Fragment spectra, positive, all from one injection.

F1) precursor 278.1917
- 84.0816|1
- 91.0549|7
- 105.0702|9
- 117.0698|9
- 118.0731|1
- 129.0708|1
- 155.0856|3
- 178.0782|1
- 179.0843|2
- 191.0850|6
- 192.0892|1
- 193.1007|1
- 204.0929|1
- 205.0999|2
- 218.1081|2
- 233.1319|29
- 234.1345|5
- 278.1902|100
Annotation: Putatively Amitriptyline (C20H23N, [M+H]+): CN(C)CCC=C1c2ccccc2CCc2ccccc21. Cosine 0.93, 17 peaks. Elutes at 53 s.
Peaks:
- 278.1902 = C20H24N+ precursor
- 233.1319 = C18H17+
- 205.0999 = C16H13+ (*C=C1c2ccccc2CCc2ccccc21)
- 193.1007 = C15H13+
- 191.0850 = C15H11+
- 179.0843 = C14H11+
- 155.0856 = C12H11+
- 129.0708 = C10H9+
- 117.0698 = C9H9+
- 105.0702 = C8H9+
- 91.0549 = C7H7+ benzyl/tropylium
- 84.0816 = C5H10N+

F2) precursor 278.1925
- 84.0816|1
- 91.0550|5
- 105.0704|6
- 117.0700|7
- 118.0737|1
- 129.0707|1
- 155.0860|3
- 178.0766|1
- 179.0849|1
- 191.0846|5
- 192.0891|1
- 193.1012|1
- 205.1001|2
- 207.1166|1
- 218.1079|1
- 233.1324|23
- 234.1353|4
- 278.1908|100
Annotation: [M+H]+ of Amitriptyline (C20H23N); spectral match. CN(C)CCC=C1c2ccccc2CCc2ccccc21 Stereochemistry is not determined. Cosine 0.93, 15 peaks. Elutes at 52 s.
Peaks:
- 278.1908 = C20H24N+ precursor
- 233.1324 = C18H17+
- 207.1166 = C16H15+ (*C=C1c2ccccc2CCc2ccccc21)
- 205.1001 = C16H13+ (*C=C1c2ccccc2CCc2ccccc21)
- 193.1012 = C15H13+
- 191.0846 = C15H11+
- 179.0849 = C14H11+
- 155.0860 = C12H11+
- 129.0707 = C10H9+
- 117.0700 = C9H9+
- 105.0704 = C8H9+
- 91.0550 = C7H7+ benzyl/tropylium
- 84.0816 = C5H10N+

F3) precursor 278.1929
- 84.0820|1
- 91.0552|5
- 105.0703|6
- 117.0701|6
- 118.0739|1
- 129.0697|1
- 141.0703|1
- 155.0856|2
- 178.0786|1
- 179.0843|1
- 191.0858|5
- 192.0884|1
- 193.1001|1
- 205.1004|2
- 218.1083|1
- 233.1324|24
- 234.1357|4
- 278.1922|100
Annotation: Putatively Amitriptyline (C20H23N, [M+H]+): CN(C)CCC=C1c2ccccc2CCc2ccccc21 Stereochemistry is not determined. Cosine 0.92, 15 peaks. Elutes at 50 s.
Peaks:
- 278.1922 = C20H24N+ precursor
- 233.1324 = C18H17+
- 205.1004 = C16H13+ (*C=C1c2ccccc2CCc2ccccc21)
- 193.1001 = C15H13+
- 191.0858 = C15H11+
- 179.0843 = C14H11+
- 155.0856 = C12H11+
- 141.0703 = C11H9+
- 129.0697 = C10H9+
- 117.0701 = C9H9+
- 105.0703 = C8H9+
- 91.0552 = C7H7+ benzyl/tropylium

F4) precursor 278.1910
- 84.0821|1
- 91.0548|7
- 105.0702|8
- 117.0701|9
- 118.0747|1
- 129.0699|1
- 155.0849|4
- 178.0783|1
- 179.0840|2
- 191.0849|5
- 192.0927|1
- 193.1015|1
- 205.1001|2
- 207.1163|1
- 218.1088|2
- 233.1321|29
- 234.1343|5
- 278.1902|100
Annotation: Neutral formula C20H23N ([M+H]+); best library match Amitriptyline, SMILES CN(C)CCC=C1c2ccccc2CCc2ccccc21. Isomers are not excluded. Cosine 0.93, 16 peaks. Elutes at 55 s.
Peaks:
- 278.1902 = C20H24N+ precursor
- 233.1321 = C18H17+
- 207.1163 = C16H15+ (*C=C1c2ccccc2CCc2ccccc21)
- 205.1001 = C16H13+ (*C=C1c2ccccc2CCc2ccccc21)
- 193.1015 = C15H13+
- 191.0849 = C15H11+
- 179.0840 = C14H11+
- 155.0849 = C12H11+
- 129.0699 = C10H9+
- 117.0701 = C9H9+
- 105.0702 = C8H9+
- 91.0548 = C7H7+ benzyl/tropylium

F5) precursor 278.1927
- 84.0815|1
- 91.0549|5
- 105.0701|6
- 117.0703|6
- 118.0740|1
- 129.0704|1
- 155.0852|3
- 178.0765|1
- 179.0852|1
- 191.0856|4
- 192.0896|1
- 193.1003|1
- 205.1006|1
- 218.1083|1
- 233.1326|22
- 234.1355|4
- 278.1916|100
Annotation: Putatively Amitriptyline (C20H23N, [M+H]+): N(C)(C)CCC=C1c2ccccc2CCc2ccccc21. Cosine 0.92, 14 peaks. Elutes at 51 s.
Peaks:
- 278.1916 = C20H24N+ precursor
- 233.1326 = C18H17+
- 205.1006 = C16H13+ (*C=C1c2ccccc2CCc2ccccc21)
- 193.1003 = C15H13+
- 191.0856 = C15H11+
- 179.0852 = C14H11+
- 155.0852 = C12H11+
- 129.0704 = C10H9+
- 117.0703 = C9H9+
- 105.0701 = C8H9+
- 91.0549 = C7H7+ benzyl/tropylium
- 84.0815 = C5H10N+

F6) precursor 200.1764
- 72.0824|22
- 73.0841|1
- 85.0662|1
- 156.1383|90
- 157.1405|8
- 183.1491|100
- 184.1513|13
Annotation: The ion is C10H22N3O+. Elutes at 34 s.
Peaks:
- 183.1491 = C10H19N2O+
- 156.1383 = C9H18NO+
Chance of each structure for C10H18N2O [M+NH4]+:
- N-(1-cyano-2-methylpropyl)-2,2-dimethylpropanamide, CC(C)C(C#N)NC(=O)C(C)(C)C, p=0.16
- N-(2-cyanobutan-2-yl)-2,2-dimethylpropanamide, CCC(C)(C#N)NC(=O)C(C)(C)C, p=0.10
- N-(1-cyanobutyl)-2,2-dimethylpropanamide, CCCC(C#N)NC(=O)C(C)(C)C, p=0.06
- N-(1-cyano-2-methylpropyl)-3-methylbutanamide, CC(C)CC(=O)NC(C#N)C(C)C, p=0.05
- other, p=0.63

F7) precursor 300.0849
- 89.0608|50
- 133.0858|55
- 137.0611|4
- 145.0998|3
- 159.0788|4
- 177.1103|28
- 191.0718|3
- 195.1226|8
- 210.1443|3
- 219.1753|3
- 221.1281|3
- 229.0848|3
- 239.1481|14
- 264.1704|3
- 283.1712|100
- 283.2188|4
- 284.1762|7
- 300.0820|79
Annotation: Unassigned. Elutes at 28 s.

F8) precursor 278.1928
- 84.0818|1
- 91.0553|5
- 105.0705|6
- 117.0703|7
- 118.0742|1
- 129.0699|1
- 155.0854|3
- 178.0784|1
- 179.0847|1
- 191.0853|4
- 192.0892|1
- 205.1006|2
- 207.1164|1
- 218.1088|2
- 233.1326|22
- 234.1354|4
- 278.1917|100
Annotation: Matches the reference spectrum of Amitriptyline. Formula C20H23N, ion [M+H]+, structure CN(C)CCC=C1c2ccccc2CCc2ccccc21. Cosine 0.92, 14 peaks. Elutes at 51 s.
Peaks:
- 278.1917 = C20H24N+ precursor
- 233.1326 = C18H17+
- 207.1164 = C16H15+ (*C=C1c2ccccc2CCc2ccccc21)
- 205.1006 = C16H13+ (*C=C1c2ccccc2CCc2ccccc21)
- 191.0853 = C15H11+
- 179.0847 = C14H11+
- 155.0854 = C12H11+
- 129.0699 = C10H9+
- 117.0703 = C9H9+
- 105.0705 = C8H9+
- 91.0553 = C7H7+ benzyl/tropylium
- 84.0818 = C5H10N+

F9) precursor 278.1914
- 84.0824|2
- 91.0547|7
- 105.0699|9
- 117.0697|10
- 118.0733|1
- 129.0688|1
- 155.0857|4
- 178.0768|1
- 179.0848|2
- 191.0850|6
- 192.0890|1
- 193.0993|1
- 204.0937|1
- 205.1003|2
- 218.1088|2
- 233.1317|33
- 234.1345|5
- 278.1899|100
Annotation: The ion is C20H24N+. Class: Dibenzocycloheptenes. Elutes at 54 s.
Peaks:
- 278.1899 = C20H24N+ precursor
- 233.1317 = C18H17+
- 205.1003 = C16H13+
- 191.0850 = C15H11+
- 179.0848 = C14H11+
- 155.0857 = C12H11+
- 129.0688 = C10H9+
- 117.0697 = C9H9+
- 105.0699 = C8H9+
- 91.0547 = C7H7+

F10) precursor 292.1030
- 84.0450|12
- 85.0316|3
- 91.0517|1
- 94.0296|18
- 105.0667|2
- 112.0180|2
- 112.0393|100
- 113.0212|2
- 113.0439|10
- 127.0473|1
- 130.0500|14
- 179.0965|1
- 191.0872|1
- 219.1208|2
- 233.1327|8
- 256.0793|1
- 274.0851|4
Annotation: C11H18NO8+; most likely C11H17NO8 as [M+H]+. No structure assigned. Elutes at 54 s.
Peaks:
- 130.0500 = C5H8NO3+
- 112.0393 = C5H6NO2+
- 94.0296 = C5H4NO+
- 84.0450 = C4H6NO+

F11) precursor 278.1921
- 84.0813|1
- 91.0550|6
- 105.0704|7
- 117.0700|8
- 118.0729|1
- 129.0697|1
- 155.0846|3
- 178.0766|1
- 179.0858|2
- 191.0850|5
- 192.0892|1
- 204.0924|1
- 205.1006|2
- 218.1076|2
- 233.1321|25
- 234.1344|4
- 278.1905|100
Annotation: [M+H]+, C20H23N, CN(C)CCC=C1c2ccccc2CCc2ccccc21, Amitriptyline [level 2] Regioisomers cannot be ruled out by MS2. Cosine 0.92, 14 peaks. Elutes at 53 s.
Peaks:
- 278.1905 = C20H24N+ precursor
- 233.1321 = C18H17+
- 205.1006 = C16H13+ (*C=C1c2ccccc2CCc2ccccc21)
- 191.0850 = C15H11+
- 179.0858 = C14H11+
- 155.0846 = C12H11+
- 129.0697 = C10H9+
- 117.0700 = C9H9+
- 105.0704 = C8H9+
- 91.0550 = C7H7+ benzyl/tropylium
- 84.0813 = C5H10N+

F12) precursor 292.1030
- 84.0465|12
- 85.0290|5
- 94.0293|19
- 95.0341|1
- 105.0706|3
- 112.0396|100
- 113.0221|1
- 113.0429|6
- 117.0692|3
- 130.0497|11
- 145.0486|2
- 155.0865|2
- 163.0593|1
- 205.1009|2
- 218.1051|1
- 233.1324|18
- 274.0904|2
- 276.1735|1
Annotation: The ion is C11H18NO8+. Elutes at 38 s.
Peaks:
- 130.0497 = C5H8NO3+
- 112.0396 = C5H6NO2+
- 94.0293 = C5H4NO+
- 85.0290 = C4H5O2+

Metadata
Source given for the study: eudicotyledons
MS platform: Maxis II q-TOF
Preparation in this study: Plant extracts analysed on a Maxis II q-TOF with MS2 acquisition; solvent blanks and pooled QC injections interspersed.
Material: stem
Study: Various plant parts
Accession: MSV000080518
